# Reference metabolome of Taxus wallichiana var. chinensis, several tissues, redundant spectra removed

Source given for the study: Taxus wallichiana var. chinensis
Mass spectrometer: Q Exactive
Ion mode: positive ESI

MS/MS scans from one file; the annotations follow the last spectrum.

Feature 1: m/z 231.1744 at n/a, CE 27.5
81.0707 21 C6H9+ loss of C10H14O
91.0547 17 C7H7+ loss of C9H16O
93.0705 14 C7H9+ loss of C9H14O
95.0861 22 C7H11+ loss of C9H12O
105.0699 8 C8H9+ loss of C8H14O
107.0495 13 C7H7O+ loss of C9H16
107.0860 24 C8H11+ loss of C8H12O
109.0649 8 C7H9O+ loss of C9H14
109.1016 17 C8H13+ loss of C8H10O
119.0858 13 C9H11+ loss of C7H12O
121.1014 15 C9H13+ loss of C7H10O
123.1171 22 C9H15+ loss of C7H8O
133.1015 15 C10H13+ loss of C6H10O
135.1170 90 C10H15+ loss of C6H8O
137.1324 24 C10H17+ loss of C6H6O
145.1014 18 C11H13+ loss of C5H10O
149.1318 8 C11H17+ loss of C5H6O
157.1013 17 C12H13+ loss of C4H10O
171.1166 11 C13H15+ loss of C3H8O
175.1110 8 C12H15O+ loss of C4H8
213.1638 34 C16H21+ loss of H2O
231.1735 100 precursor
Feature 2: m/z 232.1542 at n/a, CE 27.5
59.0497 2
113.0600 71 C6H9O2+ loss of C5H13NO2
173.0807 100 C8H13O4+ loss of C3H9N
232.1542 29 precursor
Feature 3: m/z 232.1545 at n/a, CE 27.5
60.0817 8 C3H10N+ loss of C8H12O4
71.0499 2 C4H7O+ loss of C7H15NO3
85.0291 100 C4H5O2+ loss of C7H17NO2
144.1019 2 C7H14NO2+ loss of C4H8O2
173.0808 11 C8H13O4+ loss of C3H9N
232.1543 27 precursor
Feature 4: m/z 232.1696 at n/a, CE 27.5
69.0708 3 C5H9+ loss of C10H13NO
96.0447 2 C5H6NO+ loss of C10H16
105.0702 2 C8H9+ loss of C7H13NO
107.0856 1 C8H11+ loss of C7H11NO
124.0759 1 C7H10NO+ loss of C8H12
131.0857 2 C10H11+ loss of C5H11NO
133.1008 1 C10H13+ loss of C5H9NO
136.0757 1 C8H10NO+ loss of C7H12
148.0755 1 C9H10NO+ loss of C6H12
150.0915 3 C9H12NO+ loss of C6H10
158.0968 1 C11H12N+ loss of C4H10O
159.0804 1 C11H11O+ loss of C4H11N
162.0910 5 C10H12NO+ loss of C5H10
163.0991 3 C10H13NO+•
164.1070 5 C10H14NO+ loss of C5H8
176.1068 8 C11H14NO+ loss of C4H8
187.1484 2 C14H19+ loss of CH3NO
190.1225 1 C12H16NO+ loss of C3H6
204.1381 1 C13H18NO+ loss of C2H4
204.1749 1 C14H22N+ loss of CO
215.1428 2 C15H19O+ loss of NH3
232.1695 100 precursor
Feature 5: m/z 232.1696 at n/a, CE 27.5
65.0615 1
75.9801 1
80.0503 2 C5H6N+ loss of C10H16O
81.0704 3 C6H9+ loss of C9H13NO
82.0286 1
83.1181 1
93.0704 1 C7H9+ loss of C8H13NO
96.0447 3 C5H6NO+ loss of C10H16
107.0863 1
108.0448 17 C6H6NO+ loss of C9H16
108.0807 1 C7H10N+ loss of C8H12O
109.1015 1 C8H13+ loss of C7H9NO
121.1011 1
122.0600 1
123.1171 26 C9H15+ loss of C6H7NO
131.0854 1
136.0759 8 C8H10NO+ loss of C7H12
149.1324 4 C11H17+ loss of C4H5NO
162.0902 1
176.1069 1 C11H14NO+ loss of C4H8
232.1695 100 precursor
Feature 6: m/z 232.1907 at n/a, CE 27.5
56.0504 8 C3H6N+ loss of C9H20O3
57.0707 7 C4H9+ loss of C8H17NO3
71.0863 7 C5H11+ loss of C7H15NO3
74.0608 25 C3H8NO+ loss of C9H18O2
88.0763 67 C4H10NO+ loss of C8H16O2
102.0553 6 C4H8NO2+ loss of C8H18O
105.0908 1
116.0708 1
120.0658 9 C4H10NO3+ loss of C8H16
154.1308 1
186.1851 55 C11H24NO+ loss of CH2O2
214.1808 7 C12H24NO2+ loss of H2O
232.1906 100 precursor
Feature 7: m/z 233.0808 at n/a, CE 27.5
97.0291 23 C5H5O2+ loss of C8H8O2
103.0545 16 C8H7+ loss of C5H6O4
129.0697 13 C10H9+ loss of C3H4O4
131.0492 47 C9H7O+ loss of C4H6O3
131.0853 14 C10H11+ loss of C3H2O4
137.0598 20 C8H9O2+ loss of C5H4O2
141.0699 20 C11H9+ loss of C2H4O4
149.0598 87 C9H9O2+ loss of C4H4O2
157.0645 14 C11H9O+ loss of C2H4O3
159.0798 25 C11H11O+ loss of C2H2O3
161.0600 21 C10H9O2+ loss of C3H4O2
165.0545 29 C9H9O3+ loss of C4H4O
169.0650 16 C12H9O+ loss of CH2O2 + H2O
173.0594 17 C11H9O2+ loss of C2H4O2
174.0676 21 C11H10O2+•
175.0752 13 C11H11O2+ loss of C2H2O2
177.0902 14 C11H13O2+ loss of C2O2
187.0749 45 C12H11O2+ loss of CH2O2
203.0704 17 C12H11O3+ loss of CH2O
205.0857 20 C12H13O3+ loss of CO
215.0701 33 C13H11O3+ loss of H2O
233.0804 100 precursor
Feature 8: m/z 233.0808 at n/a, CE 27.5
115.0540 3
117.0701 2
129.0698 10 C10H9+ loss of C3H4O4
131.0853 2
143.0491 2
145.0647 5 C10H9O+ loss of C3H4O3
151.0392 2
157.0650 8 C11H9O+ loss of C2H4O3
158.0727 2
160.0518 11 C10H8O2+•
172.0519 1
174.0677 17 C11H10O2+•
175.0753 100 C11H11O2+ loss of C2H2O2
177.0903 1
181.8183 1
187.0753 33 C12H11O2+ loss of CH2O2
189.0910 18 C12H13O2+ loss of CO2
201.0551 1
205.0858 1
215.0703 9 C13H11O3+ loss of H2O
233.0810 26 precursor
Feature 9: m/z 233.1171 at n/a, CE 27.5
91.0545 9 C7H7+ loss of C7H10O3
93.0703 33 C7H9+ loss of C7H8O3
105.0702 15 C8H9+ loss of C6H8O3
117.0700 10 C9H9+ loss of C5H8O3
119.0856 15 C9H11+ loss of C5H6O3
121.0649 67 C8H9O+ loss of C6H8O2
131.0858 10 C10H11+ loss of C4H6O3
135.1166 7 C10H15+ loss of C4H2O3
144.0928 7
145.0645 8 C10H9O+ loss of C4H8O2
145.1012 23 C11H13+ loss of C3H4O3
159.1167 57 C12H15+ loss of C2H2O3
163.1116 17 C11H15O+ loss of C3H2O2
169.1006 8 C13H13+ loss of CH2O2 + H2O
172.0880 12 C12H12O+•
173.0961 15 C12H13O+ loss of C2H4O2
187.1115 27 C13H15O+ loss of CH2O2
191.1055 7
197.0955 8 C14H13O+ loss of 2 H2O
205.1221 11 C13H17O2+ loss of CO
215.1064 29 C14H15O2+ loss of H2O
233.1165 100 precursor
Feature 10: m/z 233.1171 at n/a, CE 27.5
91.0546 13 C7H7+ loss of C7H10O3
93.0704 35 C7H9+ loss of C7H8O3
105.0702 12 C8H9+ loss of C6H8O3
117.0700 12 C9H9+ loss of C5H8O3
119.0857 18 C9H11+ loss of C5H6O3
121.0649 63 C8H9O+ loss of C6H8O2
129.0701 20 C10H9+ loss of C4H8O3
131.0858 18 C10H11+ loss of C4H6O3
145.0647 12 C10H9O+ loss of C4H8O2
145.1009 22 C11H13+ loss of C3H4O3
157.0644 11 C11H9O+ loss of C3H8O2
159.1167 57 C12H15+ loss of C2H2O3
163.1114 19 C11H15O+ loss of C3H2O2
173.0963 15 C12H13O+ loss of C2H4O2
174.0674 15
175.0751 36 C11H11O2+ loss of C3H6O
187.0749 13
187.1118 28 C13H15O+ loss of CH2O2
189.0907 11 C12H13O2+ loss of C2H4O
205.1228 11 C13H17O2+ loss of CO
215.1061 23 C14H15O2+ loss of H2O
233.1168 100 precursor
Feature 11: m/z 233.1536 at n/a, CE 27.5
57.0707 1
69.0706 3 C5H9+ loss of C10H12O2
81.0706 1
83.1059 1
91.0544 1
93.0702 1
95.0859 3 C7H11+ loss of C8H10O2
109.1016 1
119.0495 4 C8H7O+ loss of C7H14O
123.0440 1
131.0857 1
135.0802 1
137.0597 38 C8H9O2+ loss of C7H12
145.0645 2 C10H9O+ loss of C5H12O
151.0752 8 C9H11O2+ loss of C6H10
159.0804 2 C11H11O+ loss of C4H10O
163.0751 3 C10H11O2+ loss of C5H10
173.0965 1
177.0912 2 C11H13O2+ loss of C4H8
197.1315 2
215.1428 2 C15H19O+ loss of H2O
233.1535 100 precursor
Feature 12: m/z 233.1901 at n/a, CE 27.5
67.0550 15 C5H7+ loss of C11H18O
79.0549 28 C6H7+ loss of C10H18O
81.0706 19 C6H9+ loss of C10H16O
91.0546 10 C7H7+ loss of C9H18O
93.0703 38 C7H9+ loss of C9H16O
95.0859 17 C7H11+ loss of C9H14O
105.0701 10 C8H9+ loss of C8H16O
107.0859 28 C8H11+ loss of C8H14O
109.1014 7 C8H13+ loss of C8H12O
119.0853 10 C9H11+ loss of C7H14O
121.1014 29 C9H13+ loss of C7H12O
131.0855 15 C10H11+ loss of C6H14O
133.1012 21 C10H13+ loss of C6H12O
135.1169 46 C10H15+ loss of C6H10O
137.0957 6 C9H13O+ loss of C7H12
145.1012 19 C11H13+ loss of C5H12O
147.1168 12 C11H15+ loss of C5H10O
149.1326 24 C11H17+ loss of C5H8O
159.1166 15 C12H15+ loss of C4H10O
173.1323 15 C13H17+ loss of C3H8O
215.1793 61 C16H23+ loss of H2O
233.1898 100 precursor

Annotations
1 (231.1744): The ion is C16H23O+. Confidence 0.99.
2 (232.1542): The ion is C11H22NO4+.
3 (232.1545): Lipid CAR 4:0 (C11H22NO4, [M]+), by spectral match. Branching and the place of the chain on the backbone are not determined.
4 (232.1696): The ion is C15H22NO+.
5 (232.1696): The ion is C15H22NO+.
6 (232.1907): Ion C12H26NO3+, likely [M+H]+ of C12H25NO3; structure open.
Candidates for C12H25NO3 [M+H]+, with the chance of each: CCCCCCCCN(CCO)CC(=O)O (in silico), p=0.15; something else, p=0.85
7 (233.0808): The ion is C13H13O4+.
8 (233.0808): Ion C13H13O4+, likely [M+H]+ of C13H12O4; structure open. Confidence 0.94.
9 (233.1171): The ion is C14H17O3+. Confidence 1.00.
10 (233.1171): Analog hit: parthenolide | C=C1C(=O)OC2C1CCC(C)=CCCC1(C)OC21 | [M+H-H2O]+ | delta +1.9793 | +O -CH2. That gives C14H17O3+. Treat the relationship as a lead only.
11 (233.1536): The ion is C15H21O2+. Confidence 1.00.
12 (233.1901): The ion is C16H25O+.
